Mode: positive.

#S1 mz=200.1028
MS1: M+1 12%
45.0334 38
69.0698 57 = C5H9+ (loss of C3H5N3O3)
70.0650 611 = C4H8N+ (loss of C4H6N2O3)
71.0856 48 = C5H11+ (loss of C3H3N3O3)
79.0546 48 = C6H7+ (loss of C2H7N3O3)
84.0808 43 = C5H10N+ (loss of C3H4N2O3)
86.0965 74 = C5H12N+ (loss of C3H2N2O3)
94.0648 88 = C6H8N+ (loss of C2H6N2O3)
95.0520 31
95.0605 122 = C5H7N2+ (loss of C3H7NO3)
96.0811 33
98.0968 54 = C6H12N+ (loss of C2H2N2O3)
99.0552 43 = C4H7N2O+ (loss of C4H7NO2)
119.8934 32
121.0757 224 = C7H9N2+ (loss of CH5NO3)
138.1025 607 = C7H12N3+ (loss of CH2O3)
154.0974 213 = C7H12N3O+ (loss of CH2O2)
154.1590 112
182.0923 1000 = C8H12N3O2+ (loss of H2O)
200.1026 587 = C8H14N3O3+ (precursor)
ID: C8H14N3O3+; most likely C8H13N3O3 as [M+H]+. No structure assigned. Class: Carboxylic acids and derivatives. (p = 0.75). Retention time: 6.3 min. CE 50.

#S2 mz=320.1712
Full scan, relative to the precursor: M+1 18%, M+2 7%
58.0650 243 = C3H8N+
60.0555 63
70.0651 243 = C4H8N+
82.0651 54 = C5H8N+
84.0806 565 = C5H10N+
85.0395 229 = C3H5N2O+
91.0544 53 = C7H7+
98.0599 533 = C5H8NO+
107.0490 306 = C7H7O+
110.0963 365 = C7H12N+
119.0493 51 = C8H7O+
120.0806 299 = C8H10N+
127.0869 51 = C6H11N2O+ (loss of C9H11N3O2)
127.1230 51 = C7H15N2+ (loss of C8H7N3O3)
130.0863 58 = C6H12NO2+ (loss of C9H10N4O)
134.0600 145 = C8H8NO+ (loss of C7H14N4O2)
136.0755 211 = C8H10NO+ (loss of C7H12N4O2)
146.0601 80 = C9H8NO+ (loss of C6H14N4O2)
146.0965 71 = C10H12N+ (loss of C5H10N4O3)
155.0817 136 = C7H11N2O2+ (loss of C8H11N3O)
173.1284 156 = C8H17N2O2+ (loss of C7H5N3O)
188.1066 110 = C12H14NO+ (loss of C3H8N4O2)
216.1018 187 = C13H14NO2+ (loss of C2H8N4O)
233.1283 389 = C13H17N2O2+ (loss of C2H5N3O)
260.1394 65 = C14H18N3O2+ (loss of CH4N2O)
261.1231 1000 = C14H17N2O3+ (loss of CH5N3)
303.1393 97
320.1696 377 = C15H22N5O3+ (precursor)
ID: C15H22N5O3+; most likely C15H21N5O3 as [M+H]+. No structure assigned. (p = 0.98). Retention time: 6.4 min. CE 50.
Possible structures for C15H21N5O3 [M+H]+ (probability): N=C(N)NCCCC1NC(=O)C(Cc2ccc(O)cc2)NC1=O: 0.43; none of these: 0.57

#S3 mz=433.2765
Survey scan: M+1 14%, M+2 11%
60.0557 1000
70.0652 367 = C4H8N+
72.0806 264 = C4H10N+
86.0965 478 = C5H12N+
131.1144 275
245.1739 308 = C13H25O4+ (loss of C5H12N6O2)
ID: Formula C18H36N6O6 ([M+H]+), rings plus double bonds: 4. No structure assigned. Retention time: 6.3 min. CE 50.

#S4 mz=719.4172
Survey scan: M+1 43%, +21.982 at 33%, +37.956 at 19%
84.0442 533 = C4H6NO+
86.0963 1000 = C5H12N+
88.8862 51
102.0551 210 = C4H8NO2+
103.1098 46
118.0864 348 = C5H12NO2+
129.0553 54 = C6H9O3+
129.0664 200 = C5H9N2O2+
132.1020 80 = C6H14NO2+
146.1158 45
147.1316 49
170.1185 99
197.1285 375 = C10H17N2O2+
201.1230 75 = C9H17N2O3+
215.1385 651 = C10H19N2O3+
225.1231 115 = C11H17N2O3+
243.1338 96 = C11H19N2O4+
622.1069 51
ID: Ion formula C32H59N6O12+; adduct and structure open. (p = 0.95). Retention time: 6.4 min. CE 50.
Possible structures for C16H29N3O6 [2M+H]+ (probability): Glu-Leu-Val, CC(C)CC(NC(=O)C(N)CCC(=O)O)C(=O)NC(C(=O)O)C(C)C: 0.10; Glu-Ile-Val, CCC(C)C(NC(=O)C(N)CCC(=O)O)C(=O)NC(C(=O)O)C(C)C: 0.06; none of these: 0.84

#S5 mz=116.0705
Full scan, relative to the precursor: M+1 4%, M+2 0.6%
70.0650 1000 = C4H8N+ (loss of CH2O2)
71.0683 80
116.0704 214 = C5H10NO2+ (precursor)
ID: Ion formula C5H10NO2+; adduct and structure open. Class: Carboxylic acids and derivatives. Possibly formed in the source. (p = 1.00). Retention time: 6.4 min. CE 50.

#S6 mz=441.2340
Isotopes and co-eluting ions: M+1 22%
70.0650 1000 = C4H8N+
86.0965 23
106.9308 10
169.1335 44 = C9H17N2O+
183.1496 45 = C10H19N2O+
231.0977 114 = C9H15N2O5+
245.1134 118 = C10H17N2O5+ (loss of C10H16N2O2)
ID: C20H33N4O7+; most likely C20H32N4O7 as [M+H]+. No structure assigned. Class: Polypeptides. (p = 0.98). Retention time: 6.3 min. CE 50.
Possible structures for C20H32N4O7 [M+H]+ (probability): CC(C)C(NC(=O)C1CCCN1)C(=O)N1CCCC1C(=O)NC(CCC(=O)O)C(=O)O (in silico): 0.16; CC(C)C(N)C(=O)N1CCCC1C(=O)N1CCCC1C(=O)NC(CCC(=O)O)C(=O)O (in silico): 0.03; none of these: 0.81

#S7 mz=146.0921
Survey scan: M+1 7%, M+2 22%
41.0384 10 = C3H5+ (loss of C2H7N3O2)
43.0178 271 = C2H3O+ (loss of C3H9N3O)
43.0290 35
45.0334 153 = C2H5O+ (loss of C3H7N3O)
56.0493 29 = C3H6N+ (loss of C2H6N2O2)
60.0555 296
68.0494 12 = C4H6N+ (loss of CH6N2O2)
69.0334 96 = C4H5O+ (loss of CH7N3O)
83.0601 42 = C4H7N2+ (loss of CH5NO2)
86.0599 851 = C4H8NO+ (loss of CH4N2O)
87.0439 1000 = C4H7O2+ (loss of CH5N3)
104.0704 153 = C4H10NO2+ (loss of CH2N2)
111.0552 102 = C5H7N2O+ (loss of H2O + NH3)
128.0817 109 = C5H10N3O+ (loss of H2O)
129.0660 23 = C5H9N2O2+ (loss of NH3)
146.0923 800 = C5H12N3O2+ (precursor)
ID: 4-guanidinobutanoic acid, C5H11N3O2, [M+H]+, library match (level 2). SMILES NC(N)=NCCCC(=O)O. Class: Carboxylic acids and derivatives. Retention time: 6.4 min. CE 50.

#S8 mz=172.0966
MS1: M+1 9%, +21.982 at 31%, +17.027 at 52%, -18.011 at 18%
56.0494 51 = C3H6N+ (loss of C5H8O3)
67.0542 30
69.0698 19
84.0806 1000 = C5H10N+ (loss of C3H4O3)
109.0742 24
114.0583 13
126.1005 104
172.0966 91 = C8H14NO3+ (precursor)
ID: C8H14NO3+; most likely C8H13NO3 as [M+H]+. No structure assigned. (p = 0.97). Retention time: 6.4 min. CE 50.

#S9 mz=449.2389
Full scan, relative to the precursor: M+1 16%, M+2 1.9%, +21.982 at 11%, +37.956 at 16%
70.0650 1000 = C4H8N+
72.0807 99 = C4H10N+
143.1178 28
279.1338 167 = C14H19N2O4+ (loss of C8H14N2O2)
ID: C22H33N4O6+; most likely C22H32N4O6 as [M+H]+. No structure assigned. Class: Polypeptides. (p = 1.00). Retention time: 6.4 min. CE 50.
Possible structures for C22H32N4O6 [M+H]+ (probability): CC(N)C(=O)NC(C(=O)N1CCCC1C(=O)NC(Cc1ccc(O)cc1)C(=O)O)C(C)C (in silico): 0.10; none of these: 0.90

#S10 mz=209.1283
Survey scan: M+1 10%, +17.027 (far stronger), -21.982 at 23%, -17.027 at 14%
67.0541 21
70.0650 700 = C4H8N+ (loss of C7H9NO2)
84.0443 17
84.0807 191 = C5H10N+ (loss of C6H7NO2)
95.0490 13
97.0759 19
98.0599 43 = C5H8NO+ (loss of C6H9NO)
108.0800 11
112.0757 82 = C6H10NO+ (loss of C5H7NO)
125.0708 1000 = C6H9N2O+ (loss of C5H8O)
136.1117 25
153.0656 59 = C7H9N2O2+ (loss of C4H8)
154.0737 248 = C7H10N2O2+•
181.1332 107 = C10H17N2O+ (loss of CO)
209.1284 679 = C11H17N2O2+ (precursor)
ID: Ion formula C11H17N2O2+; adduct and structure open. Class: Carboxylic acids and derivatives. (p = 0.99). Retention time: 6.3 min. CE 50.

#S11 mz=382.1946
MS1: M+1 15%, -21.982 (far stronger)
62.9429 24
72.0811 26
83.0602 57 = C4H7N2+
86.0963 136 = C5H12N+
93.0453 56 = C5H5N2+
110.0712 742 = C5H8N3+
124.0369 80 = C4H7NNaO2+
138.0664 29
140.0677 112 = C5H11NNaO2+
152.0319 120 = C5H7NNaO3+
153.0166 32
154.0839 70 = C6H13NNaO2+
156.0762 55 = C6H10N3O2+
166.0612 118 = C7H8N3O2+
170.0425 250 = C5H9NNaO4+
178.1343 78 = C10H16N3+
223.1557 64
234.1240 62
251.1510 117
253.1521 412 = C11H22N2NaO3+ (loss of C5H7NO3)
265.1183 111 = C13H17N2O4+ (loss of C3H12NNaO2)
266.0996 112 = C11H17NNaO5+ (loss of C5H12N2O)
269.1127 60 = C12H17N2O5+ (loss of C4H12NNaO)
269.1608 92
283.1266 1000 = C11H20N2NaO5+ (loss of C5H9NO)
364.1853 61
365.1694 102
382.1949 601 = C16H29N3NaO6+ (precursor)
ID: C16H29N3NaO6+; most likely C16H29N3O6 as [M+Na]+. No structure assigned. (p = 0.98). Retention time: 6.4 min. CE 50.

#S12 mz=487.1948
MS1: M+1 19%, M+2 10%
60.0556 1000
70.0653 616 = C4H8N+
107.9302 502
169.0340 583
303.1664 566 = C12H23N4O5+ (loss of C10H9KO)
ID: C22H32KN4O6+; most likely C22H32N4O6 as [M+K]+. No structure assigned. Class: Polypeptides. This ion alone may not settle the call. (p = 0.91). Retention time: 6.3 min. CE 50.

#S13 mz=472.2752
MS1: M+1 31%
68.0494 85 = C4H6N+
70.0651 308 = C4H8N+
80.0885 63
86.0599 1000 = C4H8NO+
86.0964 361 = C5H12N+
87.8849 72
143.0811 167 = C6H11N2O2+
143.1180 80 = C7H15N2O+
171.0773 129 = C7H11N2O3+
185.1532 86 = C11H21O2+
302.1711 227 = C13H24N3O5+ (loss of C8H14N2O2)
428.2580 75
ID: C21H38N5O7+; most likely C21H37N5O7 as [M+H]+. No structure assigned. Class: Carboxylic acids and derivatives. (p = 0.93). Retention time: 6.4 min. CE 50.

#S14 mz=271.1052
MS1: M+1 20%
53.0569 440
70.0652 1000 = C4H8N+
112.0757 539 = C6H10NO+ (loss of C4H10KNO3)
112.1123 836 = C7H14N+ (loss of C3H6KNO4)
149.0688 442
166.0850 637
176.1407 445
ID: C10H20KN2O4+; most likely C10H20N2O4 as [M+K]+. No structure assigned. Class: Carboxylic acids and derivatives. This ion alone may not settle the call. (p = 0.91). Retention time: 6.4 min. CE 50.

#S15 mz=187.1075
44.0494 72 = C2H6N+ (loss of C6H9NO3)
55.0542 95 = C4H7+ (loss of C4H8N2O3)
56.0494 1000 = C3H6N+ (loss of C5H9NO3)
58.0650 557 = C3H8N+ (loss of C5H7NO3)
67.0542 48 = C5H7+ (loss of C3H8N2O3)
68.0493 169 = C4H6N+ (loss of C4H9NO3)
69.0697 289 = C5H9+ (loss of C3H6N2O3)
70.0650 660 = C4H8N+ (loss of C4H7NO3)
72.0807 87 = C4H10N+ (loss of C4H5NO3)
73.0395 112 = C2H5N2O+ (loss of C6H10O2)
74.0599 450 = C3H8NO+ (loss of C5H7NO2)
81.0697 176 = C6H9+ (loss of C2H6N2O3)
82.0649 165 = C5H8N+ (loss of C3H7NO3)
84.0443 434 = C4H6NO+ (loss of C4H9NO2)
84.0809 67 = C5H10N+ (loss of C3H5NO3)
86.0599 355 = C4H8NO+ (loss of C4H7NO2)
86.0963 542 = C5H12N+ (loss of C3H3NO3)
87.0552 47 = C3H7N2O+ (loss of C5H8O2)
96.0810 53 = C6H10N+ (loss of C2H5NO3)
98.0965 186 = C6H12N+ (loss of C2H3NO3)
100.0754 143 = C5H10NO+ (loss of C3H5NO2)
101.0708 598 = C4H9N2O+ (loss of C4H6O2)
122.0968 54
124.1120 184
126.0911 164 = C7H12NO+ (loss of CH3NO2)
126.1279 144
142.1225 628
143.1174 81 = C7H15N2O+ (loss of CO2)
ID: Ion formula C8H15N2O3+; adduct and structure open. (p = 0.96). Retention time: 6.4 min. CE 50.

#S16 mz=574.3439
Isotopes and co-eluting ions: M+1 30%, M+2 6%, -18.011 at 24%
69.0700 60 = C5H9+
70.0650 131 = C4H8N+
72.0806 421 = C4H10N+
74.0600 121 = C3H8NO+
84.0443 102 = C4H6NO+
86.0963 1000 = C5H12N+
102.0548 70 = C4H8NO2+
116.0706 92 = C5H10NO2+
130.0498 55 = C5H8NO3+
148.0608 109
173.1289 79 = C8H17N2O2+
199.1802 364 = C11H23N2O+
201.1233 113 = C9H17N2O3+
215.1395 58 = C10H19N2O3+
227.1765 152
249.1078 134 = C9H17N2O6+
ID: Ion formula C26H48N5O9+; adduct and structure open. (p = 0.99). Retention time: 6.2 min. CE 50.

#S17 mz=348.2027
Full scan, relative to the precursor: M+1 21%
60.0556 29
70.0650 577 = C4H8N+
71.0492 33
82.0651 27
91.0543 37
96.0807 1000 = C6H10N+
97.0763 22
98.0602 24
98.0963 234 = C6H12N+
105.0700 22
112.0870 72 = C5H10N3+
114.1026 39
120.0808 98 = C8H10N+
140.0822 26
141.1022 117 = C7H13N2O+
142.0860 31
146.0963 219 = C10H12N+
157.1447 54 = C7H17N4+ (loss of C10H9NO3)
166.0981 20
183.1235 53 = C8H15N4O+ (loss of C9H11NO2)
187.1229 20
192.1016 76 = C11H14NO2+ (loss of C6H12N4O)
201.1350 30
215.1186 31
261.1244 48
289.1544 336 = C16H21N2O3+ (loss of CH5N3)
331.1763 79 = C17H23N4O3+ (loss of NH3)
348.2029 231 = C17H26N5O3+ (precursor)
ID: Ion formula C17H26N5O3+; adduct and structure open. Class: Carboxylic acids and derivatives. (p = 0.93). Retention time: 6.3 min. CE 50.

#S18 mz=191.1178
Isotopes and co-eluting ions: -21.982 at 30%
44.0494 222 = C2H6N+ (loss of C9H9NO)
93.0703 17
103.0542 61 = C8H7+ (loss of C3H8N2O)
120.0806 1000 = C8H10N+ (loss of C3H5NO)
ID: Ion formula C11H15N2O+; adduct and structure open. (p = 1.00). Retention time: 6.4 min. CE 50.

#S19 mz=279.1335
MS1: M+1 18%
68.0493 18
70.0650 666 = C4H8N+ pyrrolinium (proline/pyrrolidine immonium)
86.0599 55
86.0963 25 = C5H12N+ (loss of C9H7NO4)
91.0541 352 = C7H7+ benzyl/tropylium
107.0495 12 = C7H7O+ hydroxybenzyl
114.0548 46 = C5H8NO2+ (loss of C9H11NO2)
116.0705 766 = C5H10NO2+ (loss of C9H9NO2)
118.0653 12
119.0490 202 = C8H7O+ (loss of C6H12N2O3)
120.0805 44
121.0646 13 = C8H9O+ (loss of C6H10N2O3)
136.0755 1000 = C8H10NO+ tyrosine immonium
147.0443 21 = C9H7O2+ (loss of C5H12N2O2)
279.1346 15 = C14H19N2O4+ (precursor)
ID: Level 2: tyrosyl-proline | C14H18N2O4 | [M+H]+ | NC(Cc1ccc(O)cc1)C(=O)N1CCCC1C(=O)O. (Organic acids and derivatives > Carboxylic acids and derivatives). Retention time: 6.4 min. CE 50.

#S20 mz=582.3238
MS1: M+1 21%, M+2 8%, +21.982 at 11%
70.0650 1000 = C4H8N+
72.0806 101 = C4H10N+
84.0810 13
127.0864 423 = C6H11N2O+
155.0814 264 = C7H11N2O2+
169.1334 119 = C9H17N2O+
175.1072 22
181.1331 29
197.1283 55 = C10H17N2O2+
208.1443 28
209.1285 13
212.1031 21
226.1547 39
236.1396 49 = C12H18N3O2+
254.1498 78 = C12H20N3O3+
272.1591 70
311.1724 18
329.1848 25
479.2990 18
ID: Ion formula C26H44N7O8+; adduct and structure open. (p = 0.94). Retention time: 6.4 min. CE 50.

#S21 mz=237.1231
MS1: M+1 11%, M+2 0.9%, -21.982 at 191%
103.0541 39
107.0488 10
120.0807 1000 = C8H10N+ (loss of C4H7NO3)
131.0492 29
149.0590 19
166.0862 293 = C9H12NO2+ (loss of C3H5NO)
ID: C12H17N2O3+; most likely C12H16N2O3 as [M+H]+. No structure assigned. Class: Carboxylic acids and derivatives. (p = 1.00). Retention time: 6.4 min. CE 50.
Possible structures for C12H16N2O3 [M+H]+ (probability): Ala-phe, CC(N)C(=O)NC(Cc1ccccc1)C(=O)O: 0.31; none of these: 0.69

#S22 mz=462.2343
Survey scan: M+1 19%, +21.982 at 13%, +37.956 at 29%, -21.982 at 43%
70.0651 1000 = C4H8N+
120.0807 589 = C8H10N+
127.0870 235 = C6H11N2O+
155.0815 169 = C7H11N2O2+
187.1075 350 = C8H15N2O3+
191.1192 78
219.1123 58 = C12H15N2O2+
244.1287 82 = C10H18N3O4+
ID: Ion formula C22H32N5O6+; adduct and structure open. Class: Polypeptides. (p = 1.00). Retention time: 6.4 min. CE 50.

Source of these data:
Instrument: Thermo Orbitrap Exploris 240
Run type: pooled QC
Run details: material: Bacterial cells
Study: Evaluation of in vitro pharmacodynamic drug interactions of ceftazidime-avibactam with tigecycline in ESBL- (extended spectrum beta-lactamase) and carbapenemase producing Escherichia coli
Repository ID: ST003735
